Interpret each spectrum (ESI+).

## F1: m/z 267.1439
89.060 : 206 = C4H9O2+; 117.055 : 1000 = C5H9O3+; 133.086 : 117 = C6H13O3+
Assignment: The ion is C11H23O7+. Likely class: Carboxylic acids and derivatives. Elutes at 199 s.

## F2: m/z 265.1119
81.045 : 53 = C4H5N2+; 115.045 : 33; 116.053 : 24 = C5H10NS+;
122.071 : 365 = C6H8N3+; 123.079 : 446 = C6H9N3+•; 126.037 : 18 = C6H8NS+;
174.103 : 39 = C10H12N3+ (loss of C2H5NOS); 179.064 : 37 = C9H11N2S+ (loss of C3H6N2O); 191.129 : 39 = C10H15N4+ (loss of C2H2OS);
220.091 : 195 = C11H14N3S+ (loss of CH3NO); 237.117 : 197 = C11H17N4S+ (loss of CO); 247.144 : 34;
265.112 : 1000 = precursor
Assignment: The ion is C12H17N4OS+. Elutes at 179 s.

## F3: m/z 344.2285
89.060 : 1000 = C4H9O2+ from *CCOCCO; 133.086 : 735 = C6H13O3+ from *CCOCCOCCO; 177.112 : 182 = C8H17O4+ from *CCOCCOCCOCCO;
327.202 : 374 = C14H31O8+ (loss of NH3)
Assignment: C14H30O8, seen as [M+NH4]+; assigned to heptaethylene glycol, OCCOCCOCCOCCOCCOCCOCCO. Likely class: Organooxygen compounds. Elutes at 194 s.
Chance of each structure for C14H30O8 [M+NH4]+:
  0.96 heptaethylene glycol, OCCOCCOCCOCCOCCOCCOCCO
  0.04 something else

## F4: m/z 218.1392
84.045 : 350 = C4H6NO+; 95.086 : 45 = C7H11+; 99.044 : 129 = C5H7O2+;
102.055 : 1000 = C4H8NO2+; 123.081 : 47 = C8H11O+ (loss of C2H9NO3); 127.076 : 93 = C7H11O2+ (loss of C3H9NO2);
137.096 : 78 = C9H13O+ (loss of CH7NO3); 145.084 : 61; 155.107 : 53 = C9H15O2+ (loss of CH5NO2);
158.118 : 387 = C8H16NO2+ (loss of C2H4O2); 162.076 : 58 = C6H12NO4+ (loss of C4H8); 165.091 : 183 = C10H13O2+ (loss of 2 H2O + NH3);
183.102 : 608 = C10H15O3+ (loss of H2O + NH3); 186.077 : 41; 201.113 : 41 = C10H17O4+ (loss of NH3);
218.139 : 429 = precursor
Assignment: The ion is C10H20NO4+. Elutes at 192 s.

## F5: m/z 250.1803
91.054 : 590 = C7H7+; 158.118 : 278 = C8H16NO2+ (loss of C7H8); 250.180 : 1000 = precursor
Assignment: Likely formula C15H24NO2 ([M]+, ion C15H24NO2+). Elutes at 210 s.
Chance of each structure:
  0.21 C[N+](C)(CCCCCC(=O)O)Cc1ccccc1 as [M]+ (in silico)
  0.03 8-(benzylamino)octanoic acid, O=C(O)CCCCCCCNCc1ccccc1 as [M+H]+
  0.76 something else

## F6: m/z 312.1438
80.050 : 98 = C5H6N+; 88.039 : 93 = C3H6NO2+; 95.086 : 154 = C7H11+;
117.055 : 71; 119.086 : 67 = C9H11+; 126.055 : 100 = C6H8NO2+;
133.086 : 34; 133.101 : 75 = C10H13+; 145.102 : 38 = C11H13+;
152.071 : 99 = C8H10NO2+; 157.101 : 48 = C12H13+; 161.096 : 214 = C11H13O+;
174.128 : 43 = C12H16N+; 175.112 : 96 = C12H15O+; 191.107 : 63 = C12H15O2+;
193.123 : 167 = C12H17O2+; 198.077 : 61 = C9H12NO4+; 202.123 : 134 = C13H16NO+;
203.107 : 102 = C13H15O2+; 220.099 : 34; 220.134 : 192 = C13H18NO2+ (loss of C2H4O4);
230.118 : 61 = C14H16NO2+ (loss of CH6O4); 248.128 : 240 = C14H18NO3+ (loss of CH2O2 + H2O); 266.139 : 841 = C14H20NO4+ (loss of CH2O2);
267.144 : 68; 276.124 : 38 = C15H18NO4+ (loss of 2 H2O); 294.133 : 107 = C15H20NO5+ (loss of H2O);
312.144 : 1000 = precursor
Assignment: 3-Pyrrolidineacetic acid, 2-carboxy-4-[(1Z,3E,5R)-5-carboxy-1-methyl-1,3-hexadien-1-yl]-, (2S,3S,4S)-, C15H21NO6, [M+H]+, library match (level 2). SMILES CC(=CC=CC(C)C(=O)O)C1CNC(C(=O)O)C1CC(=O)O No standard was run, so an isomer is possible. (Carboxylic acids and derivatives). Elutes at 202 s.

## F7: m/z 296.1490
80.050 : 23 = C5H6N+; 91.054 : 13 = C7H7+; 93.070 : 13 = C7H9+;
105.070 : 27 = C8H9+; 107.086 : 16 = C8H11+; 111.081 : 22 = C7H11O+;
132.081 : 54 = C9H10N+; 133.065 : 24 = C9H9O+; 149.096 : 109 = C10H13O+;
160.076 : 57 = C10H10NO+; 161.096 : 13 = C11H13O+; 165.091 : 118 = C10H13O2+;
172.112 : 31 = C12H14N+; 176.107 : 19 = C11H14NO+; 178.086 : 24 = C10H12NO2+;
190.123 : 42 = C12H16NO+; 191.107 : 63 = C12H15O2+; 192.102 : 113 = C11H14NO2+;
200.108 : 15 = C13H14NO+ (loss of C2H8O4); 208.134 : 70 = C12H18NO2+ (loss of C3H4O3); 218.117 : 16 = C13H16NO2+ (loss of C2H6O3);
222.113 : 30 = C12H16NO3+ (loss of C3H6O2); 223.133 : 22 = C13H19O3+ (loss of C2H3NO2); 232.133 : 42 = C14H18NO2+ (loss of CH2O2 + H2O);
238.108 : 62 = C12H16NO4+ (loss of C3H6O); 250.144 : 294 = C14H20NO3+ (loss of CH2O2); 254.139 : 52 = C13H20NO4+ (loss of C2H2O);
296.149 : 1000 = precursor
Assignment: Likely formula C15H21NO5 ([M+H]+, ion C15H22NO5+). Elutes at 194 s.

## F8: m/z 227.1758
100.076 : 57 = C5H10NO+; 100.112 : 1000 = C6H14N+; 151.073 : 58;
165.089 : 41; 209.165 : 312 = C12H21N2O+ (loss of H2O); 227.176 : 389 = precursor
Assignment: The ion is C12H23N2O2+. Elutes at 168 s.

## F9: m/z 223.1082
88.039 : 209 = C3H6NO2+; 89.060 : 199; 91.054 : 40 = C7H7+;
94.065 : 414 = C6H8N+; 96.081 : 42 = C6H10N+; 102.055 : 277 = C4H8NO2+;
113.024 : 582 = C5H5O3+; 118.065 : 286 = C8H8N+; 120.045 : 176 = C7H6NO+;
136.076 : 1000 = C8H10NO+ (loss of C3H5NO2); 146.060 : 625 = C9H8NO+ (loss of C2H7NO2); 163.087 : 55 = C9H11N2O+ (loss of C2H4O2);
164.071 : 161 = C9H10NO2+ (loss of C2H5NO); 174.055 : 441 = C10H8NO2+ (loss of CH7NO); 176.981 : 42;
177.091 : 80; 195.150 : 106; 199.998 : 40;
205.135 : 52; 206.082 : 327 = C11H12NO3+ (loss of NH3); 223.112 : 71
Assignment: Likely formula C11H14N2O3 ([M+H]+, ion C11H15N2O3+). Likely class: Organooxygen compounds. Elutes at 185 s.
Chance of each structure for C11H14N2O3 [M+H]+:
  0.22 methyl 2-amino-4-(2-aminophenyl)-4-oxobutanoate, COC(=O)C(N)CC(=O)c1ccccc1N (in silico)
  0.78 something else

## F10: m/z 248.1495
83.049 : 51 = C5H7O+; 88.076 : 1000 = C4H10NO+; 106.086 : 849 = C4H12NO2+;
111.044 : 183 = C6H7O2+; 115.076 : 121 = C6H11O2+; 129.055 : 108 = C6H9O3+;
143.071 : 63 = C7H11O3+; 155.070 : 81 = C8H11O3+ (loss of C3H11NO2); 161.081 : 46 = C7H13O4+ (loss of C4H9NO);
173.082 : 41 = C8H13O4+ (loss of C3H9NO); 187.097 : 149 = C9H15O4+ (loss of C2H7NO); 198.113 : 93 = C10H16NO3+ (loss of CH6O2);
216.124 : 356 = C10H18NO4+ (loss of CH4O); 230.139 : 61 = C11H20NO4+ (loss of H2O); 248.147 : 193 = precursor
Assignment: Likely formula C11H21NO5 ([M+H]+, ion C11H22NO5+). Elutes at 181 s.
Chance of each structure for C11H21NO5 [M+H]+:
  0.08 7-[bis(2-hydroxyethyl)amino]-7-oxoheptanoic acid, O=C(O)CCCCCC(=O)N(CCO)CCO
  0.06 O=C(O)CCCCCC(=O)OCCNCCO (in silico)
  0.86 something else

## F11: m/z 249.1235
203.120 : 67; 216.090 : 82; 231.113 : 1000 = C13H15N2O2+ (loss of H2O);
249.124 : 587 = precursor
Assignment: Likely formula C13H16N2O3 ([M+H]+, ion C13H17N2O3+). Elutes at 169 s.
Chance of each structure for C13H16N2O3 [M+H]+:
  0.05 Cc1c(N)c(O)c2c(C)c3n(c2c1O)CCC3O
  0.05 Cc1c(CO)c2c(n1C)C(=O)C=C(N(C)C)C2=O
  0.03 CC1=C(N2CC2)C(=O)C(CCO)=C(N2CC2)C1=O
  0.87 something else

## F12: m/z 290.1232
96.045 : 52 = C5H6NO+; 98.060 : 56 = C5H8NO+; 126.055 : 167 = C6H8NO2+;
138.055 : 1000 = C7H8NO2+; 144.066 : 189 = C6H10NO3+; 168.066 : 171 = C8H10NO3+;
186.076 : 118 = C8H12NO4+; 228.123 : 40 = C11H18NO4+ (loss of CH2O3)
Assignment: The ion is C12H20NO7+. Likely class: Organooxygen compounds. Elutes at 157 s.

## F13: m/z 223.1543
87.044 : 43 = C4H7O2+; 89.060 : 1000 = C4H9O2+; 96.081 : 114;
103.076 : 322 = C5H11O2+; 107.071 : 168 = C4H11O3+; 113.108 : 107;
117.091 : 78 = C6H13O2+; 147.102 : 134 = C7H15O3+ (loss of C3H8O2); 149.097 : 45;
163.075 : 40; 163.112 : 120; 165.113 : 84 = C7H17O4+ (loss of C3H6O);
176.981 : 52; 177.091 : 96; 177.125 : 43;
195.150 : 369; 199.997 : 57; 205.063 : 47
Assignment: Likely formula C10H22O5 ([M+H]+, ion C10H23O5+). Likely class: Organooxygen compounds. Elutes at 189 s.
Chance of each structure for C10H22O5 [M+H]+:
  0.16 CC(O)COC(C)COCCOCCO (in silico)
  0.08 2-[2-[2-(2-hydroxyethoxy)ethoxy]propoxy]propan-1-ol, CC(CO)OCC(C)OCCOCCO
  0.03 CC(CO)OC(C)COCCOCCO (in silico)
  0.73 something else

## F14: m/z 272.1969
83.086 : 388 = C6H11+; 100.076 : 44 = C5H10NO+; 100.112 : 45 = C6H14N+;
128.071 : 65 = C6H10NO2+; 128.107 : 1000 = C7H14NO+; 145.134 : 167 = C7H17N2O+;
227.176 : 117 = C12H23N2O2+ (loss of CH3NO); 255.171 : 932 = C13H23N2O3+ (loss of NH3); 272.197 : 231 = precursor
Assignment: The ion is C13H26N3O3+. Likely class: Carboxylic acids and derivatives. Elutes at 182 s.

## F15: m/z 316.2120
81.070 : 64 = C6H9+; 102.092 : 1000 = C5H12NO+; 115.039 : 44 = C5H7O3+;
123.117 : 228 = C9H15+; 128.107 : 42 = C7H14NO+; 316.213 : 466 = precursor
Assignment: Likely formula C16H29NO5 ([M+H]+, ion C16H30NO5+). Likely class: Fatty Acyls. Elutes at 198 s.
Chance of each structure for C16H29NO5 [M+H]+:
  0.11 COC(=O)CCC(=O)OCCN1C(C)(C)CC(O)CC1(C)C
  0.03 CC1(C)CC(OC(=O)CCCC(=O)O)CC(C)(C)N1CCO (in silico)
  0.03 COC(=O)CCC(=O)OC1CC(C)(C)N(CCO)C(C)(C)C1 (in silico)
  0.83 something else

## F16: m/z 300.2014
89.060 : 1000 = C4H9O2+ from *CCOCCO; 133.086 : 603 = C6H13O3+ from *CCOCCOCCO; 177.112 : 189;
283.175 : 497 = C12H27O7+ (loss of NH3)
Assignment: C12H26O7, seen as [M+NH4]+; assigned to Hexaethylene glycol, OCCOCCOCCOCCOCCOCCO. Likely class: Organooxygen compounds. Elutes at 173 s.
Chance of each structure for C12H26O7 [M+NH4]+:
  0.95 Hexaethylene glycol, OCCOCCOCCOCCOCCOCCO
  0.05 something else

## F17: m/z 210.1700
99.081 : 44 = C6H11O+; 117.091 : 1000 = C6H13O2+ (loss of C3H11NO2); 150.091 : 40;
175.133 : 89 = C9H19O3+ (loss of H2O + NH3); 178.086 : 79; 192.102 : 466;
193.144 : 359 = C9H21O4+ (loss of NH3)
Assignment: Likely formula C9H20O4 ([M+NH4]+, ion C9H24NO4+). Likely class: Organooxygen compounds. Elutes at 207 s.
Chance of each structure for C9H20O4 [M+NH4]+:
  0.12 1-[2-(2-hydroxypropoxy)propoxy]propan-2-ol, CC(O)COCC(C)OCC(C)O
  0.08 3-[3-(3-hydroxypropoxy)propoxy]propan-1-ol, OCCCOCCCOCCCO
  0.80 something else

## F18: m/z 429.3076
100.112 : 510 = C6H14N+; 142.123 : 241 = C8H16NO+; 159.150 : 48 = C8H19N2O+;
209.165 : 175 = C12H21N2O+; 210.149 : 78 = C12H20NO2+; 227.176 : 68 = C12H23N2O2+;
269.186 : 71 = C14H25N2O3+; 343.308 : 41 = C18H39N4O2+ (loss of C3H2O3); 367.308 : 60 = C20H39N4O2+ (loss of CH2O3);
385.318 : 1000 = C20H41N4O3+ (loss of CO2); 429.307 : 42 = precursor
Assignment: Likely formula C21H40N4O5 ([M+H]+, ion C21H41N4O5+). Likely class: Fatty Acyls. Elutes at 200 s.

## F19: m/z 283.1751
89.060 : 1000 = C4H9O2+ from *CCOCCO; 133.086 : 479 = C6H13O3+ from *CCOCCOCCO; 177.113 : 88 = C8H17O4+ from *CCOCCOCCOCCO;
265.119 : 41; 283.172 : 148
Assignment: Level 2: Hexaethylene glycol | C12H26O7 | [M+H]+ | C(COCCOCCOCCOCCO)OCCO. (Organic oxygen compounds > Organooxygen compounds). Elutes at 167 s.

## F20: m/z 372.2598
89.060 : 1000 = C4H9O2+; 100.112 : 134; 101.115 : 55;
128.107 : 75; 129.111 : 42; 133.086 : 961 = C6H13O3+;
177.112 : 261 = C8H17O4+; 210.169 : 52; 211.153 : 52;
239.149 : 53 = C10H23O6+; 256.174 : 44; 283.175 : 55 = C12H27O7+ (loss of C4H11NO);
327.202 : 785 = C14H31O8+ (loss of C2H7N); 372.261 : 85 = precursor
Assignment: Likely formula C16H34O8 ([M+NH4]+, ion C16H38NO8+). Likely class: Organooxygen compounds. Elutes at 195 s.
Chance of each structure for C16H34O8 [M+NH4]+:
  0.20 CCOCCOCCOCCOCCOCCOCCOCCO
  0.80 something else

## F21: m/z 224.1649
91.054 : 150 = C7H7+; 105.070 : 525 = C8H9+; 165.091 : 1000 = C10H13O2+ (loss of C3H9N);
224.165 : 692 = precursor
Assignment: The ion is C13H22NO2+. Elutes at 174 s.

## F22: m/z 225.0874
81.070 : 12 = C6H9+; 98.097 : 202; 105.070 : 12 = C8H9+;
119.085 : 13 = C9H11+; 133.076 : 34 = C8H9N2+ (loss of C2H4O4); 134.084 : 11;
147.056 : 16 = C8H7N2O+ (loss of C2H6O3); 147.081 : 12; 161.071 : 177 = C9H9N2O+ (loss of CH2O2 + H2O);
163.033 : 12; 165.055 : 14 = C9H9O3+ (loss of CH4N2O); 165.091 : 22;
166.096 : 14; 179.082 : 162 = C9H11N2O2+ (loss of CH2O2); 180.090 : 42 = C9H12N2O2+•;
181.076 : 61; 189.067 : 23 = C10H9N2O2+ (loss of 2 H2O); 207.077 : 276 = C10H11N2O3+ (loss of H2O);
225.088 : 1000 = precursor
Assignment: Likely formula C10H12N2O4 ([M+H]+, ion C10H13N2O4+). Elutes at 180 s.

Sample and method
Organism: Pseudo-nitzschia multiseries
Instrument: Q-Exactive
This injection: extract: filtered (DOM); material: culture dissolved organic matter
Title: Pseudonitzschia Metabolomes
Keywords: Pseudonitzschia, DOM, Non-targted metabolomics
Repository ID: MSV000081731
